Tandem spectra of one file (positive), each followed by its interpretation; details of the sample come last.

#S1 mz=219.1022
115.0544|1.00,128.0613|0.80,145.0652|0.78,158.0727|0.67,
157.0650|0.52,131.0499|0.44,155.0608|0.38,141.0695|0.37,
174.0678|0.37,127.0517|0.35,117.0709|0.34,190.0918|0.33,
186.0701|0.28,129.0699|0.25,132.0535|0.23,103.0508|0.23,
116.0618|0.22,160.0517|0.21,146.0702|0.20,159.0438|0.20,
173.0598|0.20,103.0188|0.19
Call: The ion is C13H15O3+. (p = 1.00). Elutes at 185 s.
Peak assignments: 115.0544 C9H7+ (loss of C4H8O3); 116.0618 C9H8+•; 128.0613 C10H8+•; 129.0699 C10H9+ (loss of C3H6O3); 131.0499 C9H7O+ (loss of C4H8O2); 141.0695 C11H9+ (loss of C2H6O3); 145.0652 C10H9O+ (loss of C3H6O2); 157.0650 C11H9O+ (loss of C2H6O2); 158.0727 C11H10O+•; 159.0438 C10H7O2+ (loss of C3H8O); 160.0517 C10H8O2+•; 173.0598 C11H9O2+ (loss of C2H6O); 174.0678 C11H10O2+•

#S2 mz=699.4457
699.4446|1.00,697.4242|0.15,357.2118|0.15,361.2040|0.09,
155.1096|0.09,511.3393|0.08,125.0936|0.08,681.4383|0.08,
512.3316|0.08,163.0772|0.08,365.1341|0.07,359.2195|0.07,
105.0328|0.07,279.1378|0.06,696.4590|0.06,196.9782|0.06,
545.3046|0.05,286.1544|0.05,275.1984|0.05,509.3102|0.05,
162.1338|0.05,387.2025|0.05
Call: Formula only (level 4): C35H58ClF3N8O, [M+H]+. Elutes at 343 s.
Peak assignments: 105.0328 C7H5O+; 155.1096 C4H13F2N4+; 387.2025 C20H30ClF2N2O+; 681.4383 C35H57ClF3N8+ (loss of H2O); 699.4446 precursor

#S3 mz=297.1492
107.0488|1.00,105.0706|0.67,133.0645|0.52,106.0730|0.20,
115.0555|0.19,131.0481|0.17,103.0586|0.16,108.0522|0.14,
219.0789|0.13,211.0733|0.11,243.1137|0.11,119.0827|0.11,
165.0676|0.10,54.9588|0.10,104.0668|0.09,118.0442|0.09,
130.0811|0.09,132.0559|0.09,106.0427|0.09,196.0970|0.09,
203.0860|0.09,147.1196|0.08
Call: The ion is C19H21O3+. (p = 0.99). Elutes at 210 s.
Peak assignments: 105.0706 C8H9+ (loss of C11H12O3); 107.0488 C7H7O+ (loss of C12H14O2); 131.0481 C9H7O+ (loss of C10H14O2); 133.0645 C9H9O+ (loss of C10H12O2); 203.0860 C16H11+ (loss of C3H10O3); 219.0789 C16H11O+ (loss of C3H10O2)

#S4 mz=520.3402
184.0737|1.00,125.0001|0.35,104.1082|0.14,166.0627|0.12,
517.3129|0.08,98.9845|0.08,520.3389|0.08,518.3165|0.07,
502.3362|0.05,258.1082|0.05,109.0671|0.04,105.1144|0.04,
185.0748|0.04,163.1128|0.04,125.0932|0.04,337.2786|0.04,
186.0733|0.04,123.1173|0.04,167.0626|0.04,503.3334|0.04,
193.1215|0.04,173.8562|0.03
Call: [M+H]+ of LPC 18:2, C26H50NO7P (rule-based lipid annotation). Elutes at 326 s.
Peak assignments: 98.9845 H4O4P+; 125.0001 C2H6O4P+; 166.0627 C5H13NO3P+; 184.0737 C5H15NO4P+; 520.3389 precursor

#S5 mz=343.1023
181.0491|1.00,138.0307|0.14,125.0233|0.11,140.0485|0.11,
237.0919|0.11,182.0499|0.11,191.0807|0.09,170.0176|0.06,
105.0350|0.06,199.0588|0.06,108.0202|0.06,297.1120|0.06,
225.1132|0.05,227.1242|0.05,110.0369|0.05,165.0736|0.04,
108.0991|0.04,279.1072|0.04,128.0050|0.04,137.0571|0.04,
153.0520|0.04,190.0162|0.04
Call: The ion is C15H19O9+. (p = 0.92). Elutes at 191 s.
Peak assignments: 125.0233 C6H5O3+; 138.0307 C7H6O3+•; 181.0491 C9H9O4+ (loss of C6H10O5); 199.0588 C9H11O5+ (loss of C6H8O4); 225.1132 C12H17O4+ (loss of C3H2O5)

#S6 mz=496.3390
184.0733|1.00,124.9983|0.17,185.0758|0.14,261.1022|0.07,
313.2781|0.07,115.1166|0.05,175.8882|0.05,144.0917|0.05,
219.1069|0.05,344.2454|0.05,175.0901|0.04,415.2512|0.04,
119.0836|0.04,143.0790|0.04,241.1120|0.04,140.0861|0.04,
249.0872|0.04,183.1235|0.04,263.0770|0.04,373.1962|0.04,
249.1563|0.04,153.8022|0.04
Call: The ion is C24H51NO7P+. (p = 0.99). Elutes at 330 s.
Peak assignments: 184.0733 C5H15NO4P+; 249.0872 C10H18O5P+

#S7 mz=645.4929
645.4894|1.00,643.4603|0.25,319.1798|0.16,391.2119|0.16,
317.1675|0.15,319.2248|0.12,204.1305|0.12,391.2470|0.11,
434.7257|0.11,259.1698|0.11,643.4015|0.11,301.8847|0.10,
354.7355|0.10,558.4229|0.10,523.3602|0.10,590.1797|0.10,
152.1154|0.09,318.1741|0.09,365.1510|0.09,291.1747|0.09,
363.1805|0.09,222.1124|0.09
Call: Unknown. Elutes at 481 s.

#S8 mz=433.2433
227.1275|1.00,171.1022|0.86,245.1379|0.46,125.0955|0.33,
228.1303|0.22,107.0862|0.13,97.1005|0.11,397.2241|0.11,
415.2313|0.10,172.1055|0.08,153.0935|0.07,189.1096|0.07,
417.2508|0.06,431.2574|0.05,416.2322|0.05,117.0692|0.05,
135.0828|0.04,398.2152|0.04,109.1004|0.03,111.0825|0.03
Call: Tentative composition C21H37O9+. Elutes at 263 s.
Peak assignments: 97.1005 C7H13+; 107.0862 C8H11+; 117.0692 C9H9+; 125.0955 C8H13O+; 171.1022 C9H15O3+; 227.1275 C12H19O4+; 245.1379 C12H21O5+ (loss of C9H16O4); 397.2241 C21H33O7+ (loss of 2 H2O); 415.2313 C21H35O8+ (loss of H2O)

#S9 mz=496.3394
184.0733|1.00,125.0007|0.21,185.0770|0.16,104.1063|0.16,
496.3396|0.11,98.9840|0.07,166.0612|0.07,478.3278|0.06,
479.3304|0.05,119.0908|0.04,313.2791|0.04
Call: Level 3: LPC 16:0 | C24H50NO7P | [M+H]+. Branching and the place of the chain on the backbone are not determined. Elutes at 334 s.
Peak assignments: 98.9840 H4O4P+; 104.1063 C5H14NO+; 125.0007 C2H6O4P+; 184.0733 C5H15NO4P+; 478.3278 C24H49NO6P+ (loss of H2O); 496.3396 precursor

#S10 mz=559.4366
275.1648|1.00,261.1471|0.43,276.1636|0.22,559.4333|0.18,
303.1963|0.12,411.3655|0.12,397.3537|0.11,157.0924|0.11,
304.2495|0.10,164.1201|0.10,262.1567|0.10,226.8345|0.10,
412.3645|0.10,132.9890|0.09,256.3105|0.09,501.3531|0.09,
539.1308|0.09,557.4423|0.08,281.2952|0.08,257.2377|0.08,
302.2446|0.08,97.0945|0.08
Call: The ion is C35H59O5+. (p = 0.91). Elutes at 523 s.
Peak assignments: 164.1201 C11H16O+•; 261.1471 C16H21O3+; 262.1567 C16H22O3+•; 275.1648 C17H23O3+; 303.1963 C19H27O3+; 559.4333 precursor

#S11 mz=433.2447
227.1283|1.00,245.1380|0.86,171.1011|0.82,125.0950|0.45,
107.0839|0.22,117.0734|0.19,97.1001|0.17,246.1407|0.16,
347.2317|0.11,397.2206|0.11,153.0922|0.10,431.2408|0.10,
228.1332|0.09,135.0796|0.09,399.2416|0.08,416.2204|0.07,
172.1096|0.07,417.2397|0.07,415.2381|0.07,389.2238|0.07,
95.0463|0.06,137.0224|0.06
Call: Tentative composition C21H37O9+. Elutes at 260 s.
Peak assignments: 97.1001 C7H13+; 125.0950 C8H13O+; 135.0796 C9H11O+; 137.0224 C7H5O3+; 171.1011 C9H15O3+; 227.1283 C12H19O4+; 245.1380 C12H21O5+ (loss of C9H16O4); 397.2206 C21H33O7+ (loss of 2 H2O)

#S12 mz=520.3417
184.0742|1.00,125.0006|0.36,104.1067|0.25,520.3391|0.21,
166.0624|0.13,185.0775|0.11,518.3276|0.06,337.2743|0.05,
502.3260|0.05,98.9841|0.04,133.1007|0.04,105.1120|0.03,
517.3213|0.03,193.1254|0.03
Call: lysophosphatidylcholine; LPC 18:2; C26H50NO7P; [M+H]+. Elutes at 324 s.
Peak assignments: 98.9841 H4O4P+; 104.1067 C5H14NO+; 125.0006 C2H6O4P+; 133.1007 C10H13+; 166.0624 C5H13NO3P+; 184.0742 C5H15NO4P+; 337.2743 C21H37O3+ (loss of C5H14NO4P); 502.3260 C26H49NO6P+ (loss of H2O); 520.3391 precursor

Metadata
Source given for the study: Homo sapiens
Acquired on: maXis
Study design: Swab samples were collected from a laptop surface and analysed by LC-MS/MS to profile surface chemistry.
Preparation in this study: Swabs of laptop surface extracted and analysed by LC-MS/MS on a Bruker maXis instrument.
Run details: material: laptop surface swab; setting: laptop surface
Project: laptop v3
Keywords: Laptop
Repository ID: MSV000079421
